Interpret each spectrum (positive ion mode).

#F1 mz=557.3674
Major, > 25 %: m/z 86.0918,157.1318,173.1274 [C8H17N2O2+],185.1269,201.1221,213.0847,223.1070 [C11H15N2O3+],242.1507,251.1031,287.1365
Minor, ≤ 25 %: m/z 120.0809,129.0990,131.1148,132.1002,136.0731,159.0897,214.1544 [C10H20N3O2+],215.1381,270.1084 [C11H16N3O5+],370.1668,380.1494,398.1650
What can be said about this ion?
Composition C26H49N6O7+; not identified further. This ion alone may not settle the call. (p = 0.93). Retention 4.4 min.

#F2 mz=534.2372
Major, > 25 %: m/z 159.0896
Minor, ≤ 25 %: m/z 72.0755,86.0911,101.0689,120.0780,129.0969,130.0591,132.0786,141.1002,155.0821 [C7H11N2O2+],160.0944,166.0843,170.0556 [C6H8N3O3+],187.0850 [C11H11N2O+],188.0894,255.1162 [C20H15+],272.1794,300.1645 [C12H22N5O4+],335.1399,336.1426,341.1590,369.1607 [C24H21N2O2+ (loss of C4H11N3O4)]
What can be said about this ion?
Likely formula C28H31N5O6 ([M+H]+, ion C28H32N5O6+). (p = 0.92). Retention 4.8 min.
Structure candidates for C28H31N5O6 [M+H]+, most likely first: CC(NC(=O)C1CCC(=O)N1)C(=O)NC(Cc1c[nH]c2ccccc12)C(=O)NC(Cc1ccccc1)C(=O)O (in silico) (17%); other (83%)

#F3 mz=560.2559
Major, > 25 %: m/z 159.0904 [C10H11N2+],301.1555
Minor, ≤ 25 %: m/z 86.0921,104.0476,120.0782,132.0750,144.0793 [C10H10N+],160.0925,167.0808 [C8H11N2O2+],168.0819,170.0567,187.0861 [C11H11N2O+],201.1193,217.1371 [C10H21N2OS+],273.1566,290.1327,318.1804 [C17H24N3O3+],401.1653,429.1665
What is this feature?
Likely formula C27H37N5O6S ([M+H]+, ion C27H38N5O6S+). Likely class: Polypeptides. (p = 0.94). Retention 5.0 min.
Structure candidates for C27H37N5O6S [M+H]+, most likely first: CCC(C)C(NC(=O)C(Cc1c[nH]c2ccccc12)NC(=O)C(CCSC)NC(=O)C1CCC(=O)N1)C(=O)O (in silico) (18%); other (82%)

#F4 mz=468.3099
Major, > 25 %: m/z 104.1031,184.0723 [C5H15NO4P+]
Minor, ≤ 25 %: m/z 86.0926,124.9959,185.0752,258.1118,285.2405 [C17H33O3+ (loss of C5H14NO4P)],468.3093 [precursor]
Identity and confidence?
[M]+ of LPC 14:0, C22H47NO7P; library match, given at the level the spectrum supports. Branching and the place of the chain on the backbone are not determined. Class: lysophosphatidylcholine. Retention 7.0 min.

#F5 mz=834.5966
Major, > 25 %: m/z 236.2379 [C16H30N+],264.2695 [C18H34N+],492.4789 [C32H62NO2+]
Minor, ≤ 25 %: m/z 123.0380,137.0547,181.0817,184.0699,193.0850 [C11H13O3+],197.0764,224.2380 [C15H30N+],237.2395,251.1219,252.2687 [C17H34N+],254.2458 [C16H32NO+],255.1198,255.2518,265.2738,282.2775 [C18H36NO+],463.4743,474.4683 [C32H60NO+],475.4762,493.4819
Best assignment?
Likely formula C44H83NO13 ([M+H]+, ion C44H84NO13+). Likely class: Sphingolipids. (p = 0.97). Retention 10.7 min.

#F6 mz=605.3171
Major, > 25 %: m/z 223.0514 [C11H12O3P+],271.2062 [C19H27O+],279.1149
Minor, ≤ 25 %: m/z 147.0183,147.1145,159.0790 [C11H11O+],213.1637 [C16H21+],215.1434,224.0578,225.0650,241.0648,267.1161,272.2098,280.1193,281.1261,297.1250,305.0348,335.1785,343.0844,361.0966,417.1635,605.3174 [precursor]
Which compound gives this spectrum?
Formula C33H50O6P2, ion [M+H]+. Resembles Bis (2,4-di-tert-butylphenyl) pentaerythritol diphosphite (CC(C)(C)c1ccc(OP2OCC3(CO2)COP(Oc2ccc(C(C)(C)C)cc2C(C)(C)C)OC3)c(C(C)(C)C)c1) but not peak for peak; possibly an isomer. Retention 12.5 min.

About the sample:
Source: Homo sapiens
Acquired on: maXis
Extract: ethyl acetate and methanol
Material: sputum
Clinical group: cystic fibrosis
Method: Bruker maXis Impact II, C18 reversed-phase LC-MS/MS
Study: Longitudinal CF Sputum Samples
Keywords: Cystic Fibrosis
